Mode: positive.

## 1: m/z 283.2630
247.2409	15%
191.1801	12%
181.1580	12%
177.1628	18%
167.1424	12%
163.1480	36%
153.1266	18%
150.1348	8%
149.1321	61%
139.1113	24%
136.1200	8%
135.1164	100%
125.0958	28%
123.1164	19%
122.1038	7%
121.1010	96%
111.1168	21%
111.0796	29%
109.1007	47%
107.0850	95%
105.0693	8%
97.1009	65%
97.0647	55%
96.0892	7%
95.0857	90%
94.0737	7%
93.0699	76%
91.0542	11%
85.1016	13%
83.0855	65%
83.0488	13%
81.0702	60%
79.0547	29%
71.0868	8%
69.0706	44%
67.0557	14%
The ion is C18H35O2+. Class: Fatty Acyls. tR 422 s.

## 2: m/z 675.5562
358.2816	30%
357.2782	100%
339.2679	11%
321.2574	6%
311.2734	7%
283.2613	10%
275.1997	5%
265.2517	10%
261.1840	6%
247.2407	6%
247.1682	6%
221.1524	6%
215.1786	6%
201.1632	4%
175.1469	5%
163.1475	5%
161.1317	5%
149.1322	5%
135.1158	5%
Fragments: 357.2782 C24H37O2+, 339.2679 C24H35O+. The ion is C42H75O6+. tR 573 s.

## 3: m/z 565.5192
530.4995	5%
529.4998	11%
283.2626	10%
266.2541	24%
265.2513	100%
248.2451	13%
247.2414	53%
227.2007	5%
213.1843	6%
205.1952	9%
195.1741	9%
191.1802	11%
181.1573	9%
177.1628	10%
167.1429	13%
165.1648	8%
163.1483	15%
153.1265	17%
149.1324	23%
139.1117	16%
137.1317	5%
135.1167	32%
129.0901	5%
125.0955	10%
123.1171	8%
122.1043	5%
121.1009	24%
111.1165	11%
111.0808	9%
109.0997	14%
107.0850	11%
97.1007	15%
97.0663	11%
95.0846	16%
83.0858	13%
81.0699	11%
Assigned ions: 265.2513 C18H33O+, 247.2414 C18H31+, 135.1167 C10H15+, 121.1009 C9H13+. The ion is C36H69O4+. Class: Fatty Acyls. tR 500 s.

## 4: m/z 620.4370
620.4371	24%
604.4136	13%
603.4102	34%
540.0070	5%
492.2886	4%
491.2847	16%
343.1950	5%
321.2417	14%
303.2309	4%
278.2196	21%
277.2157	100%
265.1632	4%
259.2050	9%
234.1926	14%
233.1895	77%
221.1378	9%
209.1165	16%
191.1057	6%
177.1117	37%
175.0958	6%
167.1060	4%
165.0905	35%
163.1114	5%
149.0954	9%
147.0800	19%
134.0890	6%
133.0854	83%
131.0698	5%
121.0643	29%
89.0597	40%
Fragments: 277.2157 C18H29O2+, 233.1895 C16H25O+, 133.0854 C6H13O3+. C32H62NO10+; most likely C32H58O10 as [M+NH4]+. No structure assigned. tR 402 s.
Chance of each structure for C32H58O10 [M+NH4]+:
  Igepal CA, CC(C)(C)CC(C)(C)c1ccc(OCCOCCOCCOCCOCCOCCOCCOCCOCCO)cc1 0.44
  CCCCCCCCc1ccc(OCCOCCOCCOCCOCCOCCOCCOCCOCCO)cc1 0.14
  other 0.42

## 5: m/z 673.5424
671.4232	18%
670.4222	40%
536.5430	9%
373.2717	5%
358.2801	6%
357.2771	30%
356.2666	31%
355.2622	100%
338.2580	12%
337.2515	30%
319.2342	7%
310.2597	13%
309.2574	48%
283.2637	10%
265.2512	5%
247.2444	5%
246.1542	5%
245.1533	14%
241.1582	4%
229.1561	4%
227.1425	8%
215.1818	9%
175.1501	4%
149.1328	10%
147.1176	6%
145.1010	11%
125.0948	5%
Assigned ions: 357.2771 C24H37O2+, 355.2622 C24H35O2+, 337.2515 C24H33O+, 309.2574 C23H33+. C42H73O6+; most likely C42H72O6 as [M+H]+. No structure assigned. tR 561 s.
Chance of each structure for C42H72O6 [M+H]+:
  CCCCCCC(O)CCCCCCCCCCC(=O)OC1CCC2(C)C(CCC3C2CC(=O)C2(C)C(C(C)CCC(=O)O)CCC32)C1 (in silico) 0.09
  CCCCCCCCC=CCCCCCCCC(=O)OC1CCC2(C)C(C1)CC(O)C1C2CC(O)C2(C)C(C(C)CCC(=O)O)CCC12 0.07
  other 0.84

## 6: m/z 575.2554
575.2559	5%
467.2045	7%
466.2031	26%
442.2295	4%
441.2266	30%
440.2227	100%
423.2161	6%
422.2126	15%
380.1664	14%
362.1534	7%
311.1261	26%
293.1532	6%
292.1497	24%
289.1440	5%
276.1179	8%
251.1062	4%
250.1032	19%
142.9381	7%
Fragment formulas: 440.2227 C26H31FNO4+, 422.2126 C26H29FNO3+, 292.1497 C20H19FN+, 276.1179 C19H15FN+. [M+H]+ of C33H35FN2O6. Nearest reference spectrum para-Hydroxyatorvastatin, CC(C)c1c(C(=O)Nc2ccc(O)cc2)c(-c2ccccc2)c(-c2ccc(F)cc2)n1CCC(O)CC(O)CC(=O)O; the fit is partial, so an isomer is as likely. The spectrum does not separate it from ortho-Hydroxyatorvastatin (CC(C)c1c(C(=O)Nc2ccccc2O)c(-c2ccccc2)c(-c2ccc(F)cc2)n1CCC(O)CC(O)CC(=O)O). tR 339 s.

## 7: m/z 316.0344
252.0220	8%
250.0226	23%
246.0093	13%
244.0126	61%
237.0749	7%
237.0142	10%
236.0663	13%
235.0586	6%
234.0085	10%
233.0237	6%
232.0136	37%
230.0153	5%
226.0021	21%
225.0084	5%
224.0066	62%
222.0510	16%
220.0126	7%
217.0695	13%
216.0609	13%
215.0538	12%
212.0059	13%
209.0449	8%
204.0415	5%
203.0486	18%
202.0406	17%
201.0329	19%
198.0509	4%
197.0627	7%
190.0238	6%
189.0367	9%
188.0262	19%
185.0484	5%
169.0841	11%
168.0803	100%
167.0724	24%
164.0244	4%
Main product ions: 244.0126 C11H6ClF3N+, 224.0066 C11H5ClF2N+, 168.0803 C12H10N+. Efavirenz, C14H9ClF3NO2, [M+H]+, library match (level 2). SMILES O=C1Nc2ccc(Cl)cc2C(C#CC2CC2)(C(F)(F)F)O1. tR 360 s.

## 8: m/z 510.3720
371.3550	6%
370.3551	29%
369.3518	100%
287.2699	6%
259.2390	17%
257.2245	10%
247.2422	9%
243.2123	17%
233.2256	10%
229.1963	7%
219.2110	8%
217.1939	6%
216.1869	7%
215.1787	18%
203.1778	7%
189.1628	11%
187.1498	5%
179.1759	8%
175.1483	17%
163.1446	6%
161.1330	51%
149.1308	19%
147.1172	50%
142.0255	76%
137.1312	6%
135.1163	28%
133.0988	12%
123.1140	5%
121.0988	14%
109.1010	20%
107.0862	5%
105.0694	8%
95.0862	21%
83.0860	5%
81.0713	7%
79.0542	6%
Peaks explained: 369.3518 C27H45+, 142.0255 C2H9NO4P+. C29H53NO4P+; most likely C29H52NO4P as [M+H]+. No structure assigned. Class: Steroids and steroid derivatives. tR 478 s.
Chance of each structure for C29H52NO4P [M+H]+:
  CC(C)CCCC(C)C1CCC2C3CC=C4CC(OP(=O)(O)OCCN)CCC4(C)C3CCC12C 0.22
  CC(C)CCCC(C)C1CCC2C3CC=C4CC(NCCOP(=O)(O)O)CCC4(C)C3CCC12C (in silico) 0.04
  other 0.74

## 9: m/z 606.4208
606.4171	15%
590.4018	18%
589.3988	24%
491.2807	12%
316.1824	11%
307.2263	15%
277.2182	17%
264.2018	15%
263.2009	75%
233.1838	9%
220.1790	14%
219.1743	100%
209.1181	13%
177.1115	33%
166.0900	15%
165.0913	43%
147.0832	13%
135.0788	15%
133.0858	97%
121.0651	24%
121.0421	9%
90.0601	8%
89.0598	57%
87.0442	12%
Assigned ions: 219.1743 C15H23O+, 133.0858 C6H13O3+. C31H60NO10+; most likely C31H56O10 as [M+NH4]+. No structure assigned. tR 389 s.
Chance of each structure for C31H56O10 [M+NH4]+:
  CCCCCCCc1ccc(OCCOCCOCCOCCOCCOCCOCCOCCOCCO)cc1 (in silico) 0.11
  CC(C)CC(C)(C)c1ccc(OCCOCCOCCOCCOCCOCCOCCOCCOCCO)cc1 (in silico) 0.06
  other 0.83

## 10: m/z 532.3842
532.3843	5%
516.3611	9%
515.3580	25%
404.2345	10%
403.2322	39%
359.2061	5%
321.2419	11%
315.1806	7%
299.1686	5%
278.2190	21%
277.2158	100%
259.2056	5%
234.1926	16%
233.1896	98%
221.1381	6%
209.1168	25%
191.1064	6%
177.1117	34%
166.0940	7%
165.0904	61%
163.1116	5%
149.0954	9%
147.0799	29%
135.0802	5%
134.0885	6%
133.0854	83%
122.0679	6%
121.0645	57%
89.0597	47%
Peaks explained: 277.2158 C18H29O2+, 233.1896 C16H25O+. The ion is C28H54NO8+. tR 403 s.

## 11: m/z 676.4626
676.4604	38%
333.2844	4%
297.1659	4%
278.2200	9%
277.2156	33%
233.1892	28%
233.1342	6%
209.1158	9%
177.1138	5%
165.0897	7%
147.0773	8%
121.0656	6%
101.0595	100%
Fragment formulas: 277.2156 C18H29O2+, 101.0595 C5H9O2+. C35H66NO11+; most likely C35H62O11 as [M+NH4]+. No structure assigned. tR 444 s.
Chance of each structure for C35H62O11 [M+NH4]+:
  CCC(=O)OCCOCCOCCOCCOCCOCCOCCOCCOCCOc1ccc(C(C)(C)CC(C)(C)C)cc1 (in silico) 0.11
  other 0.89

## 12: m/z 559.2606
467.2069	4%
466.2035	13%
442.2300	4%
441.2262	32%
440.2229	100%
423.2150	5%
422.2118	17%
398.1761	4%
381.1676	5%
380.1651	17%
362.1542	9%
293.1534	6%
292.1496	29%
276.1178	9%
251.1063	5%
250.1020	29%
Assigned ions: 440.2229 C26H31FNO4+, 380.1651 C23H23FNO3+, 292.1496 C20H19FN+, 250.1020 C17H13FN+. C33H36FN2O5+; most likely C33H35FN2O5 as [M+H]+. No structure assigned. tR 347 s.

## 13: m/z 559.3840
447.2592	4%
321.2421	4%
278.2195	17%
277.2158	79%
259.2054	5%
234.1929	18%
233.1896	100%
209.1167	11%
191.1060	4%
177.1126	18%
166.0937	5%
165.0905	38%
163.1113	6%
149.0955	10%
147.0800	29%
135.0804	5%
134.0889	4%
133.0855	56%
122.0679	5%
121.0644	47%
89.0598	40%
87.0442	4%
Fragments: 277.2158 C18H29O2+, 233.1896 C16H25O+. C30H55O9+; most likely C30H54O9 as [M+H]+. No structure assigned. tR 396 s.
Chance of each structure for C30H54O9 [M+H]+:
  Anapoe-X-114, CC(C)(C)CC(C)(C)c1ccc(OCCOCCOCCOCCOCCOCCOCCOCCO)cc1 0.38
  CCCCCCCCc1ccc(OCCOCCOCCOCCOCCOCCOCCOCCO)cc1 0.15
  other 0.47

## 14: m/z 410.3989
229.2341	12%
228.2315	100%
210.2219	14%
Main product ions: 228.2315 C14H30NO+, 210.2219 C14H28N+. The ion is C26H52NO2+. tR 568 s.

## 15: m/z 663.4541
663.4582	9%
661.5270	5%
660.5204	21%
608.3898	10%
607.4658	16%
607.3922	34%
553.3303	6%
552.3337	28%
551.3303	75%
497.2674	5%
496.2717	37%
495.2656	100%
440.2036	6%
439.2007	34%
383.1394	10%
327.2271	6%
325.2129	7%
Main product ions: 495.2656 C30H40O4P+, 439.2007 C26H32O4P+, 383.1394 C22H24O4P+. Level 2: Tris(2,4-di-tert-butylphenyl)phosphate | C42H63O4P | [M+H]+ | CC(C)(C)c1ccc(OP(=O)(Oc2ccc(C(C)(C)C)cc2C(C)(C)C)Oc2ccc(C(C)(C)C)cc2C(C)(C)C)c(C(C)(C)C)c1. tR 654 s.

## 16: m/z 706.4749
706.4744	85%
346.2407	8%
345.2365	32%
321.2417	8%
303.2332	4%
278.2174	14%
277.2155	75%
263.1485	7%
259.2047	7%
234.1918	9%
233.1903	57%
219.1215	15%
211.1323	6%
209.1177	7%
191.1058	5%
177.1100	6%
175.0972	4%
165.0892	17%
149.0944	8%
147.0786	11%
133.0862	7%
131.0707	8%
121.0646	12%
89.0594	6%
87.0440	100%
Peaks explained: 277.2155 C18H29O2+, 233.1903 C16H25O+, 219.1215 C10H19O5+, 131.0707 C6H11O3+, 121.0646 C8H9O+, 87.0440 C4H7O2+. C36H68NO12+; most likely C36H64O12 as [M+NH4]+. No structure assigned. tR 428 s.
Chance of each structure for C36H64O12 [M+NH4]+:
  CCCCCCCCc1ccc(OCCOCCOCCOCCOCCOCCOCCOCCOCCOCCOC(C)=O)cc1 0.20
  CC(=O)OCCOCCOCCOCCOCCOCCOCCOCCOCCOCCOc1ccc(C(C)(C)CC(C)(C)C)cc1 (in silico) 0.13
  other 0.67

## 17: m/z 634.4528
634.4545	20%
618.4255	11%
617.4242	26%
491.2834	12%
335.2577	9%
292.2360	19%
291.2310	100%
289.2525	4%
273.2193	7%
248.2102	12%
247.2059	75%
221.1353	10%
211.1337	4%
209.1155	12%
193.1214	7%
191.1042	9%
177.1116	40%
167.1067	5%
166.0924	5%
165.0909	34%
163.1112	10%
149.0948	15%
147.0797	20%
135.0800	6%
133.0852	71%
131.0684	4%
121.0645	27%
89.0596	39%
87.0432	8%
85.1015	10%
Fragment formulas: 291.2310 C19H31O2+, 247.2059 C17H27O+, 177.1116 C8H17O4+, 133.0852 C6H13O3+. Tentative: Nonoxynol-9 (C33H60O10, [M+NH4]+), CCCCCCCCCc1ccc(OCCOCCOCCOCCOCCOCCOCCOCCOCCO)cc1, or a close isomer. tR 420 s.

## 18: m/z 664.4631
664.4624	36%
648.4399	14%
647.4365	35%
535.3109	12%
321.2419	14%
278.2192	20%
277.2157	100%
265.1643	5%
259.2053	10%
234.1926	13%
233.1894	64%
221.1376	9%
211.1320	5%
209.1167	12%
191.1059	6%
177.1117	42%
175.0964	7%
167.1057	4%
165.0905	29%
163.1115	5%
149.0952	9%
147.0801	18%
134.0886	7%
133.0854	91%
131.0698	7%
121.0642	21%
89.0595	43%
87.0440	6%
Peaks explained: 277.2157 C18H29O2+, 233.1894 C16H25O+, 133.0854 C6H13O3+. C34H66NO11+; most likely C34H62O11 as [M+NH4]+. No structure assigned. tR 404 s.
Chance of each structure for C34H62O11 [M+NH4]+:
  Oxtoxynol-10, CC(C)(C)CC(C)(C)c1ccc(OCCOCCOCCOCCOCCOCCOCCOCCOCCOCCO)cc1 0.47
  CCCCCCCCc1ccc(OCCOCCOCCOCCOCCOCCOCCOCCOCCOCCO)cc1 0.09
  CCCCCC(C)(C)c1ccc(OCCOCCOCCOCCOCCOCCOCCOCCOCCOCCO)cc1 0.03
  other 0.41

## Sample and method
Organism: Homo sapiens
Instrument: maXis
Study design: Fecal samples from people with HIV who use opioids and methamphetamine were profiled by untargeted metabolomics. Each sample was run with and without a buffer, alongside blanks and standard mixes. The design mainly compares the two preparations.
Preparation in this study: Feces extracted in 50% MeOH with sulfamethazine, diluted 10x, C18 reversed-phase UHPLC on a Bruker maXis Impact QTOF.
Run details: material: feces; extract: 50% methanol; treatment: with buffer; clinical group: HIV infection with opioid and methamphetamine addiction; method: C18 RP-UHPLC, Bruker maXis Impact
Dataset: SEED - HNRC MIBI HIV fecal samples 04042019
Keywords: CMI, SEED, HIV, fecal, Human
MassIVE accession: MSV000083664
